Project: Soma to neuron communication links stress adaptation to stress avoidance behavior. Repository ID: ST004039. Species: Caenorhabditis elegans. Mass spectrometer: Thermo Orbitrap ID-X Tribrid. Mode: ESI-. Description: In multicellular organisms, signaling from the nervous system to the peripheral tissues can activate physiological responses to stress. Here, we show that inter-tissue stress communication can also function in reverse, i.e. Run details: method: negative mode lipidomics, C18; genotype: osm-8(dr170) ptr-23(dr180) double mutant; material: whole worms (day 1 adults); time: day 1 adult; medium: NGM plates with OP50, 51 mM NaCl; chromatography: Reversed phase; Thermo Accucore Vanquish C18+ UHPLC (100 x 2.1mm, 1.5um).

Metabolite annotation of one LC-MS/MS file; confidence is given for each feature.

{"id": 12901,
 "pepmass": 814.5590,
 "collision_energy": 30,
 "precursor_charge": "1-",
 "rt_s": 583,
 "peakList": [[95.9478,23],[168.0430,30],[170.8269,24],[215.8149,23],[251.2028,62],[255.2328,332,"C16H31O2-"],[255.2641,35],[265.2188,66],[277.2172,1000,"C18H29O2-"],[278.2217,34],[279.2335,47,"C18H31O2-"],[480.3102,53,"C23H47NO7P-"],[636.9438,29],[720.8661,30],[740.5239,233,"C41H75NO8P- loss of C3H6O2"]]}
Fragments are those of a phosphatidylcholine. Mass fits PC 16:0_18:3, C42H78NO8P, as [M+CH3COO]-.

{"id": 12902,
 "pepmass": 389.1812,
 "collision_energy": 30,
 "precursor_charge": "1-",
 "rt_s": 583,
 "peakList": [[59.0138,1000,"C2H3O2-"],[87.0087,74,"C3H3O3-"],[99.0453,76,"C5H7O2-"],[314.8172,55],[317.3129,62]]}
The ion is C18H29O9-.

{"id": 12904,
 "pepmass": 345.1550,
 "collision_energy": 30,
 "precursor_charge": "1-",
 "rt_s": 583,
 "peakList": [[57.0344,180,"C3H5O-"],[59.0138,1000,"C2H3O2-"],[87.0085,190,"C3H3O3-"],[97.0658,195,"C6H9O-"],[113.0610,181,"C6H9O2-"],[113.1529,163],[168.0365,142],[185.7978,142],[345.1528,149,"precursor"]]}
The ion is C16H25O8-.

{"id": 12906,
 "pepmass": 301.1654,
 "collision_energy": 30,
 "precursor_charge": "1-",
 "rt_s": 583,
 "peakList": [[59.0137,1000,"C2H3O2-"],[87.0089,331,"C3H3O3-"],[99.0452,210,"C5H7O2-"],[241.1395,182],[301.1664,281,"precursor"]]}
The ion is C15H25O6-.

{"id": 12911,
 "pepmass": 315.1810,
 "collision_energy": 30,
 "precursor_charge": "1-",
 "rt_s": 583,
 "peakList": [[59.0139,1000,"C2H3O2-"],[81.9682,119],[87.0089,244,"C3H3O3-"],[149.1457,116],[315.1818,286,"precursor"]]}
The ion is C16H27O6-.

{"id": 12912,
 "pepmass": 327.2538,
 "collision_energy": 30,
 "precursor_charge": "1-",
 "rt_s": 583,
 "peakList": [[59.0140,512,"C2H3O2-"],[113.0612,261,"C6H9O2-"],[130.8228,177],[327.2558,1000,"precursor"]]}
The ion is C19H35O4-.

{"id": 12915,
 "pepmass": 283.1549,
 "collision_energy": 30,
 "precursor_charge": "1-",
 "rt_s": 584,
 "peakList": [[57.0346,605,"C3H5O-"],[99.0457,719,"C5H7O2-"],[101.0273,549],[194.0269,574],[283.1570,1000,"precursor"]]}
The ion is C15H23O5-.

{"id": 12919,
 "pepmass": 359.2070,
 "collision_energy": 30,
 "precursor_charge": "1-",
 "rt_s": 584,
 "peakList": [[59.0138,1000,"C2H3O2-"],[73.0297,119,"C3H5O2-"],[73.8754,114],[87.0089,200,"C3H3O3-"],[309.2547,105]]}
The ion is C18H31O7-.

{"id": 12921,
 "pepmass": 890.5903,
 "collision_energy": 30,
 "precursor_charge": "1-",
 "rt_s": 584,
 "peakList": [[96.9602,30],[168.0428,36],[224.0694,37],[248.1153,21],[301.2188,123],[303.2328,325,"C20H31O2-"],[304.2364,18],[305.2032,29],[305.2118,18],[305.2487,1000,"C20H33O2-"],[306.2546,49],[307.2645,620,"C20H35O2-"],[308.2686,32],[372.3240,17],[526.2941,31],[528.3129,47],[816.5604,219],[817.5635,45]]}
Ion C50H85NO10P-, likely [M+CH3COO]- of C48H82NO8P; structure open. Class: Glycerophospholipids.

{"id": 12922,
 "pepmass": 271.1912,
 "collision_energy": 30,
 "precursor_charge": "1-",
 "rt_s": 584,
 "peakList": [[59.0139,598,"C2H3O2-"],[87.0087,311,"C3H3O3-"],[97.0657,383,"C6H9O-"],[213.1517,319],[227.1301,395],[271.1921,1000,"precursor"]]}
The ion is C15H27O4-.

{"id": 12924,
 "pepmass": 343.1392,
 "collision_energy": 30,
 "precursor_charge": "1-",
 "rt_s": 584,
 "peakList": [[57.0344,268,"C3H5O-"],[59.0138,1000,"C2H3O2-"],[87.0086,413,"C3H3O3-"],[113.0616,294,"C6H9O2-"],[139.0761,237,"C8H11O2-"]]}
The ion is C16H23O8-.

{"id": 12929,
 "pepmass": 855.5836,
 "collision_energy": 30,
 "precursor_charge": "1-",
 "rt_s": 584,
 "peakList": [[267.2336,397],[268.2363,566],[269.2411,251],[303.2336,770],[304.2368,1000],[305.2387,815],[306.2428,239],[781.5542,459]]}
Unknown.

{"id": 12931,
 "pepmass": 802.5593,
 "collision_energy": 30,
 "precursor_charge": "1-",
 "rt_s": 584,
 "peakList": [[168.0431,30],[224.0693,20],[241.2173,342,"C15H29O2-"],[242.2209,18],[253.2172,35],[267.2330,36],[279.2330,1000,"C18H31O2-"],[280.2364,61],[448.2830,14],[466.2941,54,"C22H45NO7P-"],[728.5240,235,"C40H75NO8P- loss of C3H6O2"],[729.5272,37]]}
Level 3: PC 15:0_18:2 | C41H78NO8P | [M+CH3COO]-.

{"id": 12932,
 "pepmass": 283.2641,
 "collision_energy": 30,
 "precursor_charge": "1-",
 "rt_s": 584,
 "peakList": [[59.0137,6,"C2H3O2-"],[81.0341,7,"C5H5O-"],[83.0500,14,"C5H7O-"],[164.8121,5],[224.7539,5],[283.2642,1000,"precursor"]]}
The ion is C18H35O2-. May be an in-source fragment.

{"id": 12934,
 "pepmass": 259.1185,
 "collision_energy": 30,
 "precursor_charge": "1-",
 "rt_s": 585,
 "peakList": [[59.0138,535,"C2H3O2-"],[87.0086,686,"C3H3O3-"],[97.0658,129,"C6H9O-"],[99.0452,181,"C5H7O2-"],[104.0302,99],[259.1193,1000,"precursor"]]}
Ion C12H19O6-, likely [M-H]- of C12H20O6; structure open.
Structure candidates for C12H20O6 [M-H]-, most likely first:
  8-[(2S,4S)-2,4-dihydroxy-3-oxooxolan-2-yl]octanoic acid, O=C(O)CCCCCCCC1(O)OCC(O)C1=O 0.09
  2,4-dihydroxy-2,4-dimethyl-3,5-dioxodecanoic acid, CCCCCC(=O)C(C)(O)C(=O)C(C)(O)C(=O)O 0.04
  OC1OC2COC3(CCCCC3)OC2C(O)C1O 0.03
  other 0.84

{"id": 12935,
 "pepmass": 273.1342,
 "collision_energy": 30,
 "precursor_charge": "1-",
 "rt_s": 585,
 "peakList": [[56.9598,165],[57.0347,188,"C3H5O-"],[59.0138,1000,"C2H3O2-"],[87.0089,493,"C3H3O3-"],[213.0770,746,"C10H13O5- loss of C3H8O"],[273.1352,847,"precursor"]]}
The ion is C13H21O6-.

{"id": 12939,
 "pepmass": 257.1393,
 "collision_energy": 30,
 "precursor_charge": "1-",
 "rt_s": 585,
 "peakList": [[57.0349,257,"C3H5O-"],[59.0142,287,"C2H3O2-"],[67.9879,216],[87.0092,438,"C3H3O3-"],[97.0665,276,"C6H9O-"],[153.0923,276,"C9H13O2-"],[173.8389,215],[257.1409,1000,"precursor"]]}
The ion is C13H21O5-.

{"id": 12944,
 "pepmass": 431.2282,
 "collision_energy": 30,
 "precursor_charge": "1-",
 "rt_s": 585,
 "peakList": [[59.0139,1000,"C2H3O2-"],[87.0087,358,"C3H3O3-"],[143.0710,299,"C7H11O3-"],[177.1276,166,"C12H17O-"],[223.9009,168]]}
The ion is C21H35O9-.

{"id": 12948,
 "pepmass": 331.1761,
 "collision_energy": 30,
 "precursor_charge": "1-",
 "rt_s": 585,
 "peakList": [[59.0138,1000,"C2H3O2-"],[113.0611,67,"C6H9O2-"],[271.1200,172],[331.1781,169,"precursor"]]}
The ion is C16H27O7-.

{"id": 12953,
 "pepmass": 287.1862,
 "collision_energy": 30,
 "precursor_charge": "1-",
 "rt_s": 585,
 "peakList": [[59.0138,1000,"C2H3O2-"],[68.9786,28],[87.0085,51,"C3H3O3-"],[99.0451,32],[113.0608,45,"C6H9O2-"],[118.0531,32],[185.9641,34],[203.9742,81],[206.9589,30],[227.9727,156],[228.9808,40],[287.1863,37,"precursor"]]}
The ion is C15H27O5-. This ion alone may not settle the call.

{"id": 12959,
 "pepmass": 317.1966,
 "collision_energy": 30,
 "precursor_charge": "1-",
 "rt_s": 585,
 "peakList": [[57.0346,208,"C3H5O-"],[59.0139,1000,"C2H3O2-"],[87.0090,333,"C3H3O3-"],[99.0452,519,"C5H7O2-"],[113.0614,194,"C6H9O2-"],[143.0718,205,"C7H11O3-"],[257.1393,153,"C13H21O5- loss of C3H8O"],[317.2006,240,"precursor"]]}
The ion is C16H29O6-.

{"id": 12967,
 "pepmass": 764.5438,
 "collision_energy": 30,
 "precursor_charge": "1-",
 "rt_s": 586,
 "peakList": [[85.0801,24],[168.0440,24],[241.1916,22],[241.2174,1000,"C15H29O2-"],[255.2335,51,"C16H31O2-"],[269.2488,31],[301.2186,88],[466.2956,45],[690.5084,151,"C37H73NO8P- loss of C3H6O2"]]}
PC 15:0_15:0, C38H76NO8P, [M+CH3COO]-; phosphatidylcholine by its class-specific fragments.

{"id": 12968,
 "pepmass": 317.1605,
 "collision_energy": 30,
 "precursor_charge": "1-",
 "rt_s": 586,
 "peakList": [[57.0346,396,"C3H5O-"],[59.0137,1000,"C2H3O2-"],[72.8935,144],[87.0088,394,"C3H3O3-"],[97.0661,165,"C6H9O-"],[99.0451,648,"C5H7O2-"],[107.0560,163],[113.0609,224,"C6H9O2-"],[120.1049,176],[141.1750,154],[317.1599,270,"precursor"]]}
The ion is C15H25O7-.

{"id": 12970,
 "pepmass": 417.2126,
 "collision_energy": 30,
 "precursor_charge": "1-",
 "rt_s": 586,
 "peakList": [[59.0138,1000,"C2H3O2-"],[73.0297,96,"C3H5O2-"],[87.0091,167,"C3H3O3-"],[91.9330,102],[286.3085,111],[353.1817,105,"C15H29O9- loss of C5H4"]]}
The ion is C20H33O9-.

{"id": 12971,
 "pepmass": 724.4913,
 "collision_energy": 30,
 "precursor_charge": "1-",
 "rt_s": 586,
 "peakList": [[140.0117,56,"C2H7NO4P-"],[196.0380,77,"C5H11NO5P-"],[241.2162,108],[263.2027,219],[267.2335,553,"C17H31O2-"],[276.2821,67],[277.2171,1000,"C18H29O2-"],[281.2503,127],[303.2339,219,"C20H31O2-"],[305.2503,156],[724.4907,136,"precursor"]]}
[M-H]- of PE 17:1_18:3, C40H72NO8P (rule-based lipid annotation).
